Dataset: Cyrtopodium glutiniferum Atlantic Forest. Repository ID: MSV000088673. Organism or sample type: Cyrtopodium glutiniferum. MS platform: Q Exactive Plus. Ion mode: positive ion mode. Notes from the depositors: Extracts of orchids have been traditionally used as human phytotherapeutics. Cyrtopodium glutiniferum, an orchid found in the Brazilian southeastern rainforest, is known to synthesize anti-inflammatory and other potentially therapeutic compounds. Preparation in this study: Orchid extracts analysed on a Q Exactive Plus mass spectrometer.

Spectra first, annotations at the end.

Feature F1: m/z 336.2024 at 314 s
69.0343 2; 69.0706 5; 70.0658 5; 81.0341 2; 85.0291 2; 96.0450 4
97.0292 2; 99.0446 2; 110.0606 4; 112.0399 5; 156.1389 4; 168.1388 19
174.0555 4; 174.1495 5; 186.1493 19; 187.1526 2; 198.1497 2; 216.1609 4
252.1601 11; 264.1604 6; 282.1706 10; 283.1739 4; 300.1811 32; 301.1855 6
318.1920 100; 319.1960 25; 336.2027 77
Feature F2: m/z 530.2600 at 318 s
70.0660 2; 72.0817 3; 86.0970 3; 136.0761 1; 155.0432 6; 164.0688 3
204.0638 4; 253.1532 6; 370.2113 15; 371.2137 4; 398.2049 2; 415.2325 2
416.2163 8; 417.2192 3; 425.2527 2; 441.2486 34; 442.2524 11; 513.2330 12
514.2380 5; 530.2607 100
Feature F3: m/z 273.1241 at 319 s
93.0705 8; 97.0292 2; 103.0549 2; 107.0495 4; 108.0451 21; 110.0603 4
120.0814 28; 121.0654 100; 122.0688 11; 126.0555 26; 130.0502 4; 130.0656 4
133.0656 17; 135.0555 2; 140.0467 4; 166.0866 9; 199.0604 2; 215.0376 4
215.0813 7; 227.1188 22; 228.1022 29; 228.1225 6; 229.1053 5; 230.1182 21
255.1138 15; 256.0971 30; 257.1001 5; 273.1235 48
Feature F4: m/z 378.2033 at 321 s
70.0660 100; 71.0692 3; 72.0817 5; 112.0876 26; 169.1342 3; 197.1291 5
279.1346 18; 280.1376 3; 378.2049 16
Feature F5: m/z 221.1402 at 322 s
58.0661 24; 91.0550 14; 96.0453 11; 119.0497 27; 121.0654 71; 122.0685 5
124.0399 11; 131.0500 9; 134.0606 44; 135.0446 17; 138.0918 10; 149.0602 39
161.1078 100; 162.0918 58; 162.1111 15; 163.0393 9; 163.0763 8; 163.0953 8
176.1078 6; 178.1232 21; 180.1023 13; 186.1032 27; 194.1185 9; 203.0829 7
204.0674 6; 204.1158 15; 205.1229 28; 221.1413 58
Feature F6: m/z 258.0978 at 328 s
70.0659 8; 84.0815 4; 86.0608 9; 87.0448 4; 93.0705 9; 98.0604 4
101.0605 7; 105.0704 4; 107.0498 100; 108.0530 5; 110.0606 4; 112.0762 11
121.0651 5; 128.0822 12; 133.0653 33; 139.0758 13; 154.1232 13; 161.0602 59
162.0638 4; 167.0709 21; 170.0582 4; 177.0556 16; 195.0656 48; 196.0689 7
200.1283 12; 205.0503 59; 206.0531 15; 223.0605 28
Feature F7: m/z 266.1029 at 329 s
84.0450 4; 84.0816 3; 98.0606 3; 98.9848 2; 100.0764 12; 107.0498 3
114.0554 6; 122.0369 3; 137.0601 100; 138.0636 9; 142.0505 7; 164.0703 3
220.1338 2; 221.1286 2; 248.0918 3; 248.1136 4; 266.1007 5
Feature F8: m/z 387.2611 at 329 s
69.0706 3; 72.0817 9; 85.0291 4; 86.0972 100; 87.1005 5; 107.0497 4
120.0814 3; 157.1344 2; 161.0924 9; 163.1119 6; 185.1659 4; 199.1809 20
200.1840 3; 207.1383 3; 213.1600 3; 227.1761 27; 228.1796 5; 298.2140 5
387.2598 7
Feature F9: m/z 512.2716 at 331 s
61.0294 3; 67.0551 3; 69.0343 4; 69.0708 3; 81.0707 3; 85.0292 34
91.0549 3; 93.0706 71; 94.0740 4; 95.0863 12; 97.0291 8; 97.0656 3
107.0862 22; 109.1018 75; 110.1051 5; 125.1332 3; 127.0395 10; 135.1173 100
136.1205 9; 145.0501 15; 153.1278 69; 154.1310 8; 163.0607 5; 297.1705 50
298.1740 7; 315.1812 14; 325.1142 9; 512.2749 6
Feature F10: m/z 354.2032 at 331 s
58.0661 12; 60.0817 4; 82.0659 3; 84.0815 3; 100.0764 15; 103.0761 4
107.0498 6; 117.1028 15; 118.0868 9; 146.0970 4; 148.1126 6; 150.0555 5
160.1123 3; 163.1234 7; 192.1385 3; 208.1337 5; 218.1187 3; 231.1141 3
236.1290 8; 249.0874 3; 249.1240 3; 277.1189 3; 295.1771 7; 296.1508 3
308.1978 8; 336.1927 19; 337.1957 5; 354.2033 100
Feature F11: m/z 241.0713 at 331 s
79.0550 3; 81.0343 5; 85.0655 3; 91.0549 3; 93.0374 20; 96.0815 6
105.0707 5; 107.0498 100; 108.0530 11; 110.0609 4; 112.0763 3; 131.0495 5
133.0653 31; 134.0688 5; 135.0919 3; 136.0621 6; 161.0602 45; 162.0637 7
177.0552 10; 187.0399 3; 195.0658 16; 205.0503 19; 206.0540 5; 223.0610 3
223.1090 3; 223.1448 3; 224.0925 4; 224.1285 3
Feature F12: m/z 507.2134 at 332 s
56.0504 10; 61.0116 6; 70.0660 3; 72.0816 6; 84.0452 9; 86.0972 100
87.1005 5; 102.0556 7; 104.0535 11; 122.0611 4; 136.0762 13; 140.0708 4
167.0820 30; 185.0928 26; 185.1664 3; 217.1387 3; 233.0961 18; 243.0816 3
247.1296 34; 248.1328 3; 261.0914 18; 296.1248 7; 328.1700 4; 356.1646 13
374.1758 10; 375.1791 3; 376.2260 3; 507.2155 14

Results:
F1 (336.2024): Ion C15H30NO7+, likely [M+H]+ of C15H29NO7; structure open. (p = 0.99).
Annotated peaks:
m/z 336.2027 precursor
m/z 318.1920 C15H28NO6+ (H2O lost)
m/z 282.1706 C15H24NO4+ (3 H2O lost)
m/z 264.1604 C15H22NO3+ (H8O4 lost)
m/z 252.1601 C14H22NO3+ (CH8O4 lost)
m/z 186.1493 C10H20NO2+
m/z 174.1495 C9H20NO2+
m/z 174.0555 C10H8NO2+
m/z 168.1388 C10H18NO+
m/z 112.0399 C5H6NO2+
m/z 70.0658 C4H8N+
m/z 69.0706 C5H9+
F2 (530.2600): Ion C24H37N5NaO7+, likely [M+Na]+ of C24H37N5O7; structure open. Likely class: Polypeptides.
Annotated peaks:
m/z 530.2607 precursor
m/z 441.2486 C22H34N4NaO4+ (C2H3NO3 lost)
m/z 416.2163 C17H30N5O7+
m/z 415.2325 C20H32N4NaO4+
m/z 398.2049 C17H28N5O6+
m/z 253.1532 C11H22N2NaO3+
m/z 204.0638 C9H11NNaO3+
m/z 164.0688 C7H11NNaO2+
m/z 155.0432 C4H8N2NaO3+
m/z 86.0970 C5H12N+
m/z 72.0817 C4H10N+
m/z 70.0660 C4H8N+
F3 (273.1241): Ion formula C15H17N2O3+; adduct and structure open. (p = 1.00).
Annotated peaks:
m/z 273.1235 precursor
m/z 255.1138 C15H15N2O2+ (H2O lost)
m/z 230.1182 C14H16NO2+ (HNCO lost)
m/z 228.1022 C14H14NO2+ (CH3NO lost)
m/z 227.1188 C14H15N2O+ (CH2O2 lost)
m/z 166.0866 C9H12NO2+
m/z 133.0656 C9H9O+
m/z 130.0656 C9H8N+
m/z 126.0555 C6H8NO2+
m/z 121.0654 C8H9O+
m/z 120.0814 C8H10N+
m/z 108.0451 C6H6NO+
m/z 107.0495 C7H7O+
m/z 93.0705 C7H9+
F4 (378.2033): Ion C19H28N3O5+, likely [M+H]+ of C19H27N3O5; structure open. Likely class: Carboxylic acids and derivatives.
Annotated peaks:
m/z 378.2049 precursor
m/z 279.1346 C14H19N2O4+ (C5H9NO lost)
m/z 197.1291 C10H17N2O2+
m/z 112.0876 C5H10N3+
m/z 72.0817 C4H10N+
m/z 70.0660 C4H8N+
Chance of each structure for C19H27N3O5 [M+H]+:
0.51 Val-Pro-Tyr, CC(C)C(N)C(=O)N1CCCC1C(=O)NC(Cc1ccc(O)cc1)C(=O)O
0.49 not listed
F5 (221.1402): The ion is best explained as C11H17N4O+.
Annotated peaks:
m/z 221.1413 precursor
m/z 205.1229 C11H15N3O+•
m/z 186.1032 C11H12N3+ (H2O + NH3 lost)
m/z 180.1023 C8H12N4O+•
m/z 162.0918 C10H12NO+ (CH5N3 lost)
m/z 161.1078 C10H13N2+ (CH4N2O lost)
m/z 138.0918 C8H12NO+ (C3H5N3 lost)
m/z 134.0606 C8H8NO+ (C3H9N3 lost)
m/z 131.0500 C9H7O+ (C2H10N4 lost)
m/z 121.0654 C8H9O+
m/z 119.0497 C8H7O+
m/z 96.0453 C5H6NO+
m/z 91.0550 C7H7+
m/z 58.0661 C3H8N+
F6 (258.0978): Ion C11H16NO6+, likely [M+NH4]+ of C11H12O6; structure open. (p = 0.94).
Annotated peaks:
m/z 223.0605 C11H11O5+ (H2O + NH3 lost)
m/z 205.0503 C11H9O4+ (2 H2O + NH3 lost)
m/z 195.0656 C10H11O4+ (CH5NO2 lost)
m/z 177.0556 C10H9O3+ (CH7NO3 lost)
m/z 167.0709 C9H11O3+ (C2H5NO3 lost)
m/z 161.0602 C10H9O2+ (CH7NO4 lost)
m/z 139.0758 C8H11O2+
m/z 133.0653 C9H9O+
m/z 121.0651 C8H9O+
m/z 107.0498 C7H7O+
m/z 101.0605 C5H9O2+
m/z 93.0705 C7H9+
Chance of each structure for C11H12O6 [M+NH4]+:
0.31 Eucomic acid, O=C(O)CC(O)(Cc1ccc(O)cc1)C(=O)O
0.69 not listed
F7 (266.1029): Ion C13H16NO5+, likely [M+H]+ of C13H15NO5; structure open. (p = 0.91).
Annotated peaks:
m/z 266.1007 precursor
m/z 142.0505 C6H8NO3+
m/z 137.0601 C8H9O2+
m/z 114.0554 C5H8NO2+
m/z 100.0764 C5H10NO+
F8 (387.2611): Ion C18H35N4O5+, likely [M+H]+ of C18H34N4O5; structure open. Likely class: Polypeptides. (p = 0.98).
Annotated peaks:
m/z 387.2598 precursor
m/z 298.2140 C15H28N3O3+ (C3H7NO2 lost)
m/z 227.1761 C12H23N2O2+
m/z 199.1809 C11H23N2O+
m/z 163.1119 C11H15O+
m/z 161.0924 C6H13N2O3+
m/z 86.0972 C5H12N+
m/z 72.0817 C4H10N+
Chance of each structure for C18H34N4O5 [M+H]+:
0.04 CCC(C)C(NC(=O)C(N)CC(C)C)C(=O)NC(C)C(=O)NC(C)C(=O)O (in silico)
0.04 CCC(C)C(N)C(=O)NC(CC(C)C)C(=O)NC(C)C(=O)NC(C)C(=O)O (in silico)
0.04 CCC(C)C(N)C(=O)NC(C(=O)NC(C)C(=O)NC(C)C(=O)O)C(C)CC (in silico)
0.88 not listed
F9 (512.2716): Ion C22H42NO12+, likely [M+NH4]+ of C22H38O12; structure open. Likely class: Prenol lipids.
Annotated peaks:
m/z 512.2749 precursor
m/z 325.1142 C12H21O10+
m/z 315.1812 C16H27O6+
m/z 163.0607 C6H11O5+
m/z 153.1278 C10H17O+
m/z 145.0501 C6H9O4+
m/z 135.1173 C10H15+
m/z 127.0395 C6H7O3+
m/z 109.1018 C8H13+
m/z 107.0862 C8H11+
m/z 97.0291 C5H5O2+
m/z 95.0863 C7H11+
m/z 93.0706 C7H9+
m/z 85.0292 C4H5O2+
m/z 69.0343 C4H5O+
F10 (354.2032): Level 4: C17H27N3O5 | [M+H]+.
Annotated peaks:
m/z 354.2033 precursor
m/z 336.1927 C17H26N3O4+ (H2O lost)
m/z 308.1978 C16H26N3O3+ (CH2O2 lost)
m/z 296.1508 C15H22NO5+ (C2H6N2 lost)
m/z 277.1189 C14H17N2O4+ (C3H11NO lost)
m/z 249.1240 C13H17N2O3+
m/z 236.1290 C13H18NO3+
m/z 218.1187 C13H16NO2+
m/z 208.1337 C12H18NO2+
m/z 192.1385 C12H18NO+
m/z 163.1234 C10H15N2+
m/z 160.1123 C11H14N+
m/z 150.0555 C8H8NO2+
m/z 148.1126 C10H14N+
m/z 146.0970 C10H12N+
m/z 118.0868 C5H12NO2+
m/z 117.1028 C5H13N2O+
m/z 107.0498 C7H7O+
m/z 103.0761 C5H11O2+
m/z 100.0764 C5H10NO+
m/z 84.0815 C5H10N+
m/z 82.0659 C5H8N+
m/z 60.0817 C3H10N+
m/z 58.0661 C3H8N+
F11 (241.0713): Ion C11H13O6+, likely [M+H]+ of C11H12O6; structure open. (p = 0.98).
Annotated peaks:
m/z 205.0503 C11H9O4+ (2 H2O lost)
m/z 195.0658 C10H11O4+ (CH2O2 lost)
m/z 177.0552 C10H9O3+ (CH2O2 + H2O lost)
m/z 161.0602 C10H9O2+ (CH4O4 lost)
m/z 133.0653 C9H9O+
m/z 131.0495 C9H7O+
m/z 107.0498 C7H7O+
m/z 105.0707 C8H9+
m/z 81.0343 C5H5O+
F12 (507.2134): Ion C20H35N4O9S+, likely [M+H]+ of C20H34N4O9S; structure open. (p = 1.00).
Annotated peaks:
m/z 507.2155 precursor
m/z 374.1758 C16H28N3O5S+
m/z 261.0914 C10H17N2O4S+
m/z 247.1296 C10H19N2O5+
m/z 185.0928 C8H13N2O3+
m/z 167.0820 C8H11N2O2+
m/z 136.0762 C8H10NO+
m/z 104.0535 C4H10NS+
m/z 102.0556 C4H8NO2+
m/z 86.0972 C5H12N+
m/z 84.0452 C4H6NO+
m/z 72.0816 C4H10N+
m/z 61.0116 C2H5S+
m/z 56.0504 C3H6N+
